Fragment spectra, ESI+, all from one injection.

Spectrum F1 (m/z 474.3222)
197.0811=100 "C10H13O4+",161.1326=11 "C12H17+",149.1327=12 "C11H17+"
147.1171=16 "C11H15+",135.1169=18 "C10H15+",133.1016=16 "C10H13+"
121.1013=22 "C9H13+",119.0858=15 "C9H11+",109.1014=25 "C8H13+"
107.0857=23 "C8H11+",105.0700=14 "C8H9+",95.0857=26 "C7H11+"
93.0700=14 "C7H9+",81.0702=24 "C6H9+"
ID: Composition C28H44NO5+; not identified further. Observed at 396 s.

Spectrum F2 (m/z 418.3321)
345.2431=24 "C22H33O3+ (C4H11N lost)",290.1835=11,289.1798=51 "C18H25O3+"
219.1747=10 "C15H23O+",171.1381=100 "C10H19O2+",163.1119=25 "C11H15O+"
163.0756=7 "C10H11O2+",137.0599=10 "C8H9O2+",123.0443=10 "C7H7O2+"
107.0492=20 "C7H7O+",97.0649=9 "C6H9O+",95.0857=8 "C7H11+"
71.0859=10 "C5H11+",57.0704=17 "C4H9+"
ID: Composition C26H44NO3+; not identified further. Observed at 396 s.

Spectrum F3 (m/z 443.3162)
375.2275=39,191.1068=23 "C12H15O2+",165.0912=78 "C10H13O2+"
151.0755=65 "C9H11O2+",149.1328=33 "C11H17+",135.1170=33 "C10H15+"
123.1169=28 "C9H15+",121.1013=29 "C9H13+",109.1014=62 "C8H13+"
107.0857=36 "C8H11+",95.0857=59 "C7H11+",93.0701=27 "C7H9+"
81.0701=100 "C6H9+",69.0703=48 "C5H9+"
ID: Best ion formula, uncertain: C28H43O4+. This ion alone may not settle the call. Observed at 403 s.

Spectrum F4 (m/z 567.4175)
159.1170=42 "C12H15+",157.1014=46 "C12H13+",145.1013=73 "C11H13+"
145.0860=48,135.1170=56 "C10H15+",133.1013=66 "C10H13+"
121.1013=87 "C9H13+",119.0857=100 "C9H11+",109.1014=54 "C8H13+"
107.0857=73 "C8H11+",105.0700=68 "C8H9+",95.0857=77 "C7H11+"
93.0700=67 "C7H9+",81.0701=96 "C6H9+"
ID: Composition C40H55O2+; not identified further. Observed at 408 s.

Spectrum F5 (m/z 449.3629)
449.3631=68 "precursor",431.3521=77 "C28H47O3+ (H2O lost)",403.3576=87 "C27H47O2+ (CH2O2 lost)"
125.0599=100 "C7H9O2+",113.0599=63 "C6H9O2+",99.0442=37 "C5H7O2+"
97.1013=42 "C7H13+",95.0856=59 "C7H11+",85.1014=55 "C6H13+"
83.0858=45 "C6H11+",81.0701=37 "C6H9+",71.0859=74 "C5H11+"
69.0703=47 "C5H9+",57.0704=81 "C4H9+"
ID: Composition C28H49O4+; not identified further. Observed at 443 s.

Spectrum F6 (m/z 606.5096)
389.3416=28 "C26H45O2+",279.2325=27 "C18H31O2+",135.1169=32 "C10H15+"
125.0964=27 "C8H13O+",121.1013=37 "C9H13+",119.0856=29 "C9H11+"
109.1013=53 "C8H13+",107.0856=39 "C8H11+",97.1013=32 "C7H13+"
95.0856=85 "C7H11+",93.0700=41 "C7H9+",81.0701=100 "C6H9+"
69.0704=34 "C5H9+",67.0547=65 "C5H7+"
ID: Likely formula C37H64O5 ([M+NH4]+, ion C37H68NO5+). Observed at 460 s.

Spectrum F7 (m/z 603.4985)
263.1646=46 "C16H23O3+",207.1019=46 "C12H15O3+",177.1275=100 "C12H17O+"
163.0756=15 "C10H11O2+",133.1013=15 "C10H13+",121.1013=14 "C9H13+"
119.0856=13 "C9H11+",109.1014=23 "C8H13+",95.0856=36 "C7H11+"
93.0700=20 "C7H9+",87.0442=48 "C4H7O2+",81.0701=33 "C6H9+"
69.0703=13 "C5H9+",67.0546=21 "C5H7+"
ID: Best ion formula, uncertain: C38H67O5+. This ion alone may not settle the call. Observed at 463 s.

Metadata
Organism: Mus musculus
MS platform: Q Exactive
Study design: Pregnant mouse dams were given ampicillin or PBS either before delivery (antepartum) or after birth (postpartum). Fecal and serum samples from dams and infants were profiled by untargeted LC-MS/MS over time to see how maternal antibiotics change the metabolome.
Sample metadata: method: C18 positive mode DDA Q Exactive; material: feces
Project: Maternal Infant Mouse Antibiotics
Accession: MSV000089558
